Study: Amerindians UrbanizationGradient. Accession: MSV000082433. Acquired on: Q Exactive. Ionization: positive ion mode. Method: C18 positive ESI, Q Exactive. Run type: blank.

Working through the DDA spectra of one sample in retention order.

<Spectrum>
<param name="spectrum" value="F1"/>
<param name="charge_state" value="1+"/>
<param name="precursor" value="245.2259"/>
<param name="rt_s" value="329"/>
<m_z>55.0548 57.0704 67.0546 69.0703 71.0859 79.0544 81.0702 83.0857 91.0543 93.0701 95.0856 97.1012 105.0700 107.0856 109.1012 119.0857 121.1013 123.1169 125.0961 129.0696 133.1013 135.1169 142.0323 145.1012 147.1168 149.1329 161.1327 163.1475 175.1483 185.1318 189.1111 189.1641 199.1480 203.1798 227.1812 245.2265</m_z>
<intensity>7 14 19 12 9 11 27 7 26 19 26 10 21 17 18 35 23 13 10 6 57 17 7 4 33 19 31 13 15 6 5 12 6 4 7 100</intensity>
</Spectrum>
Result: Ion formula C18H29+; adduct and structure open. Estimated probability 1.00.
Peak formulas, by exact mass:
  55.0548: C4H7+
  57.0704: C4H9+
  67.0546: C5H7+
  69.0703: C5H9+
  71.0859: C5H11+
  79.0544: C6H7+
  81.0702: C6H9+
  83.0857: C6H11+
  91.0543: C7H7+
  93.0701: C7H9+
  95.0856: C7H11+
  97.1012: C7H13+
  105.0700: C8H9+
  107.0856: C8H11+
  109.1012: C8H13+
  119.0857: C9H11+
  123.1169: C9H15+
  135.1169: C10H15+
  145.1012: C11H13+
  147.1168: C11H15+
  149.1329: C11H17+
  161.1327: C12H17+
  163.1475: C12H19+
  175.1483: C13H19+
  189.1641: C14H21+
  203.1798: C15H23+
  245.2265: C18H29+ precursor

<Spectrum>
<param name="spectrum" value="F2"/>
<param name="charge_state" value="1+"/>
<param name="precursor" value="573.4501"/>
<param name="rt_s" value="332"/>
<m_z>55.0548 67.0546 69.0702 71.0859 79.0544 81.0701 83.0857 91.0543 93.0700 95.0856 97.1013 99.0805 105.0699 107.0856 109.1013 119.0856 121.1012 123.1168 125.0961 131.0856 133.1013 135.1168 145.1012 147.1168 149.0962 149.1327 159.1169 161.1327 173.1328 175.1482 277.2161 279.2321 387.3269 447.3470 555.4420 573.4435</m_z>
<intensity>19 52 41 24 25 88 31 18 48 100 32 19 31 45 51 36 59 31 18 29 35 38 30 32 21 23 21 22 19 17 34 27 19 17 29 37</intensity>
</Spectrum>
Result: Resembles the [M+H]+ spectrum of 4,5,9,9,13,20,20-heptamethyl-24-oxahexacyclo[17.3.2.0<1,18>.0<4,17>.0<5,14>.0< 8,13>]tetracos-10-yl acetate (CC(=O)OC1CCC2(C)C(CCC3(C)C2CCC2C4C5OCC4(CCC5(C)C)CCC23C)C1(C)C, m/z 485.3989); the precursor differs by +C4H8O2. Ion C36H61O5+, neutral C36H60O5. The scaffold is a hypothesis.
Peak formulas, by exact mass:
  55.0548: C4H7+
  67.0546: C5H7+
  69.0702: C5H9+
  79.0544: C6H7+
  81.0701: C6H9+
  83.0857: C6H11+
  91.0543: C7H7+
  93.0700: C7H9+
  95.0856: C7H11+
  97.1013: C7H13+
  105.0699: C8H9+
  107.0856: C8H11+
  109.1013: C8H13+
  119.0856: C9H11+
  123.1168: C9H15+
  131.0856: C10H11+
  135.1168: C10H15+
  145.1012: C11H13+
  147.1168: C11H15+
  149.1327: C11H17+
  159.1169: C12H15+
  161.1327: C12H17+
  175.1482: C13H19+
  277.2161: C18H29O2+
  279.2321: C18H31O2+

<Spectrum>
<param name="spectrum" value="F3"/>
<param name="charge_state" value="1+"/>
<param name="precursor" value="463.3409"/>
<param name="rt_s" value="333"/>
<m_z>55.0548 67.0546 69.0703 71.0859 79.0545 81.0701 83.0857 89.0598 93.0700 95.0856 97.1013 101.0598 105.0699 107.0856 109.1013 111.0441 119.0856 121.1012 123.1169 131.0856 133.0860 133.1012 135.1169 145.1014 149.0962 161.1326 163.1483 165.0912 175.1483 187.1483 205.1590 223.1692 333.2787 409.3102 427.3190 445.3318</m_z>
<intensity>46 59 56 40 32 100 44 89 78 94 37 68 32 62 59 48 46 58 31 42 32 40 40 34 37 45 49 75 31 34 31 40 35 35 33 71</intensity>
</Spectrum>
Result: Ion formula C28H47O5+; adduct and structure open. Estimated probability 0.95.
Peak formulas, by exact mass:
  55.0548: C4H7+
  67.0546: C5H7+
  69.0703: C5H9+
  71.0859: C5H11+
  79.0545: C6H7+
  81.0701: C6H9+
  83.0857: C6H11+
  93.0700: C7H9+
  95.0856: C7H11+
  97.1013: C7H13+
  101.0598: C5H9O2+
  105.0699: C8H9+
  107.0856: C8H11+
  109.1013: C8H13+
  111.0441: C6H7O2+
  119.0856: C9H11+
  123.1169: C9H15+
  131.0856: C10H11+
  135.1169: C10H15+
  145.1014: C11H13+
  149.0962: C10H13O+
  161.1326: C12H17+
  163.1483: C12H19+
  165.0912: C10H13O2+
  175.1483: C13H19+
  187.1483: C14H19+
  205.1590: C14H21O+
  223.1692: C14H23O2+
  333.2787: C22H37O2+
  409.3102: C28H41O2+
  427.3190: C28H43O3+
  445.3318: C28H45O4+

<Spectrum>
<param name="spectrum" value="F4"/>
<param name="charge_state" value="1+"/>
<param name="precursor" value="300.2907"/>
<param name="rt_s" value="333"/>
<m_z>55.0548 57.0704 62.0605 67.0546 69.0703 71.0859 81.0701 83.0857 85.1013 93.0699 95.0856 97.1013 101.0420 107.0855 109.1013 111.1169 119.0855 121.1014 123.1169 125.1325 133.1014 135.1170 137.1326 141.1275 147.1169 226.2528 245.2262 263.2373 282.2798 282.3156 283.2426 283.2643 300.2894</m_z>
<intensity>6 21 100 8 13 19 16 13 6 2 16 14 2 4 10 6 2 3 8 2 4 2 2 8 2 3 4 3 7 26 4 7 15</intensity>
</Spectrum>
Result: [M+H]+ of NAE 16:0, C18H37NO2 (rule-based lipid annotation). Branching and the place of the chain on the backbone are not determined.
Peak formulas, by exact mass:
  55.0548: C4H7+
  57.0704: C4H9+
  62.0605: C2H8NO+
  67.0546: C5H7+
  69.0703: C5H9+
  71.0859: C5H11+
  81.0701: C6H9+
  83.0857: C6H11+
  85.1013: C6H13+
  95.0856: C7H11+
  97.1013: C7H13+
  107.0855: C8H11+
  109.1013: C8H13+
  111.1169: C8H15+
  123.1169: C9H15+
  141.1275: C9H17O+
  282.2798: C18H36NO+
  283.2643: C18H35O2+
  300.2894: C18H38NO2+ precursor

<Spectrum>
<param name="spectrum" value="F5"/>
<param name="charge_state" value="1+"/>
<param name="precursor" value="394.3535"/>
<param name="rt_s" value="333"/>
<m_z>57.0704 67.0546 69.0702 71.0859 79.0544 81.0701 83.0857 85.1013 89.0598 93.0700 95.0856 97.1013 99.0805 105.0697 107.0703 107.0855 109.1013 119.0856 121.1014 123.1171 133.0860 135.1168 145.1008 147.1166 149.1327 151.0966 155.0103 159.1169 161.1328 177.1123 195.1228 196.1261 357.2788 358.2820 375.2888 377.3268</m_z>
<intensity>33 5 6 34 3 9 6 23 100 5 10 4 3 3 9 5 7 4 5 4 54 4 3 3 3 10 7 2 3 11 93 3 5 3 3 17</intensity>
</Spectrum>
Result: Ion C21H48NO5+, likely [M+NH4]+ of C21H44O5; structure open. Class: Organooxygen compounds. Estimated probability 0.96.
Peak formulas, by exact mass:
  57.0704: C4H9+
  67.0546: C5H7+
  69.0702: C5H9+
  71.0859: C5H11+
  81.0701: C6H9+
  83.0857: C6H11+
  85.1013: C6H13+
  93.0700: C7H9+
  95.0856: C7H11+
  107.0703: C4H11O3+
  107.0855: C8H11+
  109.1013: C8H13+
  123.1171: C9H15+
  135.1168: C10H15+
  151.0966: C6H15O4+
  195.1228: C8H19O5+
  377.3268: C21H45O5+
Chance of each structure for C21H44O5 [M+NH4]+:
  2-[2-[2-(2-tridecoxyethoxy)ethoxy]ethoxy]ethanol, CCCCCCCCCCCCCOCCOCCOCCOCCO, p=0.30
  2-[2-[2-[2-(11-methyldodecoxy)ethoxy]ethoxy]ethoxy]ethanol, CC(C)CCCCCCCCCCOCCOCCOCCOCCO, p=0.05
  something else, p=0.65

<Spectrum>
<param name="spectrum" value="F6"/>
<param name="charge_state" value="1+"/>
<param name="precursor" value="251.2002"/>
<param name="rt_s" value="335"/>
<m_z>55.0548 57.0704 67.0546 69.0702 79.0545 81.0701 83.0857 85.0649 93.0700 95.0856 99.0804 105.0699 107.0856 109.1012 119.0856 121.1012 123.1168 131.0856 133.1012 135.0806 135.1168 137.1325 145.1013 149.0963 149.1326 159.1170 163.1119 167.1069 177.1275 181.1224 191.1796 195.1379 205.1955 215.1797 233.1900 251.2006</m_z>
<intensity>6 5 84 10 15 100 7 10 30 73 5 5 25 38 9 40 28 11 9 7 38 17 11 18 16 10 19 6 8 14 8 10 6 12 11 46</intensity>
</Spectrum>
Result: Ion formula C16H27O2+; adduct and structure open. Class: Fatty Acyls. Estimated probability 1.00.
Peak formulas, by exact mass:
  55.0548: C4H7+
  57.0704: C4H9+
  67.0546: C5H7+
  69.0702: C5H9+
  79.0545: C6H7+
  81.0701: C6H9+
  83.0857: C6H11+
  85.0649: C5H9O+
  93.0700: C7H9+
  95.0856: C7H11+
  99.0804: C6H11O+
  105.0699: C8H9+
  107.0856: C8H11+
  109.1012: C8H13+
  119.0856: C9H11+
  123.1168: C9H15+
  131.0856: C10H11+
  135.0806: C9H11O+
  135.1168: C10H15+
  137.1325: C10H17+
  149.0963: C10H13O+
  149.1326: C11H17+
  163.1119: C11H15O+
  167.1069: C10H15O2+
  177.1275: C12H17O+
  181.1224: C11H17O2+
  191.1796: C14H23+
  195.1379: C12H19O2+
  205.1955: C15H25+
  215.1797: C16H23+
  233.1900: C16H25O+
  251.2006: C16H27O2+ precursor

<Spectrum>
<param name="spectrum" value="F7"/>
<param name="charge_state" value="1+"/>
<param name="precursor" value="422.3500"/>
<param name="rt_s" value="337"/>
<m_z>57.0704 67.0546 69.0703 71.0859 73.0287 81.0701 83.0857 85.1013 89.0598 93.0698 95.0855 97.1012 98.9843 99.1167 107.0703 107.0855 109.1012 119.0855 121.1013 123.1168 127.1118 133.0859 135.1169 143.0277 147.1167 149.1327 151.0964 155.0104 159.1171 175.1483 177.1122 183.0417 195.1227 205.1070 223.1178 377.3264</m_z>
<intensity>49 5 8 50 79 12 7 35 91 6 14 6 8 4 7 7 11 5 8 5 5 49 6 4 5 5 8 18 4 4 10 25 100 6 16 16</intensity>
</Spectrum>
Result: Ion C22H48NO6+, likely [M+NH4]+ of C22H44O6; structure open. Class: Carboxylic acids and derivatives. Estimated probability 0.91.
Peak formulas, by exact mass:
  57.0704: C4H9+
  67.0546: C5H7+
  69.0703: C5H9+
  71.0859: C5H11+
  73.0287: C3H5O2+
  81.0701: C6H9+
  83.0857: C6H11+
  85.1013: C6H13+
  93.0698: C7H9+
  95.0855: C7H11+
  97.1012: C7H13+
  99.1167: C7H15+
  107.0703: C4H11O3+
  107.0855: C8H11+
  109.1012: C8H13+
  119.0855: C9H11+
  123.1168: C9H15+
  127.1118: C8H15O+
  135.1169: C10H15+
  147.1167: C11H15+
  149.1327: C11H17+
  151.0964: C6H15O4+
  195.1227: C8H19O5+
  205.1070: C9H17O5+
  223.1178: C9H19O6+
  377.3264: C21H45O5+
Chance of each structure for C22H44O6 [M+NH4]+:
  CCCCCCCCCCCCCOCCOCCOCCOCCOC=O (in silico), p=0.20
  something else, p=0.80

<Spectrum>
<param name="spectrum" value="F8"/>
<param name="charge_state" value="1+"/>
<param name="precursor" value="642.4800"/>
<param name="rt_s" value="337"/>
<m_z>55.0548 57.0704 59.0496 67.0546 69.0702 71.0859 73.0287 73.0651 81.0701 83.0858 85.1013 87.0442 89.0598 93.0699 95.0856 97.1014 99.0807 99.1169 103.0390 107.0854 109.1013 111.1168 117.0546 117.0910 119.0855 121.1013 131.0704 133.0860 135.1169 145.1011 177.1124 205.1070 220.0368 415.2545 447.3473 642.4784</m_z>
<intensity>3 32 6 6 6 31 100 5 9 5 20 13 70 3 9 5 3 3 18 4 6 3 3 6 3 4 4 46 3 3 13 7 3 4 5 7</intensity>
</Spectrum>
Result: Ion C32H68NO11+, likely [M+NH4]+ of C32H64O11; structure open. Estimated probability 0.97.
Peak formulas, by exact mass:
  57.0704: C4H9+
  59.0496: C3H7O+
  67.0546: C5H7+
  69.0702: C5H9+
  71.0859: C5H11+
  73.0287: C3H5O2+
  73.0651: C4H9O+
  81.0701: C6H9+
  83.0858: C6H11+
  85.1013: C6H13+
  87.0442: C4H7O2+
  89.0598: C4H9O2+
  95.0856: C7H11+
  97.1014: C7H13+
  103.0390: C4H7O3+
  109.1013: C8H13+
  117.0910: C6H13O2+
  131.0704: C6H11O3+
  177.1124: C8H17O4+
  205.1070: C9H17O5+
  642.4784: C32H68NO11+ precursor
Chance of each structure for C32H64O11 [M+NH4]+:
  CCCCCCCCCCCCCOCCOCCOCCOCCOCCOCCOCCOCCOCCOC=O (in silico), p=0.15
  CCCCCCCCCCCCCOCCOCCOCCOCCOCCOCCOCCOCCOCCC(=O)O, p=0.05
  something else, p=0.80

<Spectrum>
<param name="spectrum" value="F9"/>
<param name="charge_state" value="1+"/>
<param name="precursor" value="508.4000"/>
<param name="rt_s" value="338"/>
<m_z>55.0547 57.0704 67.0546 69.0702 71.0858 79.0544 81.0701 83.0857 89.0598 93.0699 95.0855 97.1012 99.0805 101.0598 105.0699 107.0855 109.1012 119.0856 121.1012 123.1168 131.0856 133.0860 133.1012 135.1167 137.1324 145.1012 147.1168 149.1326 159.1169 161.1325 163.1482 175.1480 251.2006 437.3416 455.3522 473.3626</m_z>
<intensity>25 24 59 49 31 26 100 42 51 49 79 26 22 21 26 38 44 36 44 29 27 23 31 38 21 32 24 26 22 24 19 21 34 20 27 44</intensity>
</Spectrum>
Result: Ion C30H54NO5+, likely [M+NH4]+ of C30H50O5; structure open. Estimated probability 0.92.
Peak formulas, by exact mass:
  55.0547: C4H7+
  57.0704: C4H9+
  67.0546: C5H7+
  69.0702: C5H9+
  71.0858: C5H11+
  79.0544: C6H7+
  81.0701: C6H9+
  83.0857: C6H11+
  93.0699: C7H9+
  95.0855: C7H11+
  97.1012: C7H13+
  99.0805: C6H11O+
  101.0598: C5H9O2+
  105.0699: C8H9+
  107.0855: C8H11+
  109.1012: C8H13+
  119.0856: C9H11+
  123.1168: C9H15+
  131.0856: C10H11+
  135.1167: C10H15+
  137.1324: C10H17+
  145.1012: C11H13+
  147.1168: C11H15+
  149.1326: C11H17+
  159.1169: C12H15+
  161.1325: C12H17+
  163.1482: C12H19+
  175.1480: C13H19+
  251.2006: C16H27O2+
  437.3416: C30H45O2+
  455.3522: C30H47O3+
  473.3626: C30H49O4+

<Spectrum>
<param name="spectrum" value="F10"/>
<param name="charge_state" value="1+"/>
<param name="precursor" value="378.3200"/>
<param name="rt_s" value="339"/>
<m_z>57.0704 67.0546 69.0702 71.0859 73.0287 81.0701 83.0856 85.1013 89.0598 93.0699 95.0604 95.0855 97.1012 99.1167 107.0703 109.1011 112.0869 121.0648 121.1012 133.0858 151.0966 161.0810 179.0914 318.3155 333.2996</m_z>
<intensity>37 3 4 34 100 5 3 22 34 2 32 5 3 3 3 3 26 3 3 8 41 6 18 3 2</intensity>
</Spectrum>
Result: Ion C20H44NO5+, likely [M+NH4]+ of C20H40O5; structure open. Estimated probability 0.94.
Peak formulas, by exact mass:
  57.0704: C4H9+
  71.0859: C5H11+
  73.0287: C3H5O2+
  81.0701: C6H9+
  85.1013: C6H13+
  95.0855: C7H11+
  151.0966: C6H15O4+
  161.0810: C7H13O4+
  179.0914: C7H15O5+
Chance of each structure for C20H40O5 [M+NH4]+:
  CCCCCCCCCCCCCOCCOCCOCCOC=O (in silico), p=0.17
  something else, p=0.83

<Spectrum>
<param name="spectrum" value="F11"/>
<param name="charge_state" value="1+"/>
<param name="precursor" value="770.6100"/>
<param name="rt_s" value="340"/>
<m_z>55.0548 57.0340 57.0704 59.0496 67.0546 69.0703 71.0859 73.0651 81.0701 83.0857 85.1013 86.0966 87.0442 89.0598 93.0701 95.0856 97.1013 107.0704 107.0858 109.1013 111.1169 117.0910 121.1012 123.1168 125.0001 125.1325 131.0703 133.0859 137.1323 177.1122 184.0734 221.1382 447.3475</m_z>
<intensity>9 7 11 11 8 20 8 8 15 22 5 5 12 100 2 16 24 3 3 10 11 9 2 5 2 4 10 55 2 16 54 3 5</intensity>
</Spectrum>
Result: ether phosphatidylcholine; PC O-36:3; C44H84NO7P; [M+H]+.
Peak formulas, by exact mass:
  55.0548: C4H7+
  57.0340: C3H5O+
  57.0704: C4H9+
  59.0496: C3H7O+
  67.0546: C5H7+
  69.0703: C5H9+
  71.0859: C5H11+
  73.0651: C4H9O+
  81.0701: C6H9+
  83.0857: C6H11+
  85.1013: C6H13+
  86.0966: C5H12N+
  87.0442: C4H7O2+
  95.0856: C7H11+
  97.1013: C7H13+
  109.1013: C8H13+
  111.1169: C8H15+
  117.0910: C6H13O2+
  123.1168: C9H15+
  125.1325: C9H17+
  131.0703: C6H11O3+
  184.0734: C5H15NO4P+
  447.3475: C28H47O4+

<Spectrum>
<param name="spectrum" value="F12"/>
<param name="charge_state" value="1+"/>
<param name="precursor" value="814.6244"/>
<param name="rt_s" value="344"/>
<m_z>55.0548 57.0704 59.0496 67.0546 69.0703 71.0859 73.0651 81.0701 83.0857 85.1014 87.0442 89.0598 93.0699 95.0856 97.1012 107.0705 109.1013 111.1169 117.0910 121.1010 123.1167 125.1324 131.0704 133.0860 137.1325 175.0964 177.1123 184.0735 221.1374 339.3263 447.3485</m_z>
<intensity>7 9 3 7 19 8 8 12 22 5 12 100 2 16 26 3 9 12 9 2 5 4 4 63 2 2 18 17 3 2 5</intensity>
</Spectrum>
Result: Ion C42H88NO13+, likely [M+NH4]+ of C42H84O13; structure open. Estimated probability 0.96.
Peak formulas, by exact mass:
  55.0548: C4H7+
  57.0704: C4H9+
  67.0546: C5H7+
  69.0703: C5H9+
  71.0859: C5H11+
  73.0651: C4H9O+
  81.0701: C6H9+
  83.0857: C6H11+
  85.1014: C6H13+
  87.0442: C4H7O2+
  89.0598: C4H9O2+
  95.0856: C7H11+
  97.1012: C7H13+
  109.1013: C8H13+
  111.1169: C8H15+
  117.0910: C6H13O2+
  123.1167: C9H15+
  131.0704: C6H11O3+
  177.1123: C8H17O4+
  184.0735: C9H12O4+•
  447.3485: C28H47O4+
Chance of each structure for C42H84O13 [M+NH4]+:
  CCCCCCCCC=CCCCCCCCCOCCOCCOCCOCCOCCOCCOCCOCCOCCOCCOCCOCCO (in silico), p=0.14
  something else, p=0.86
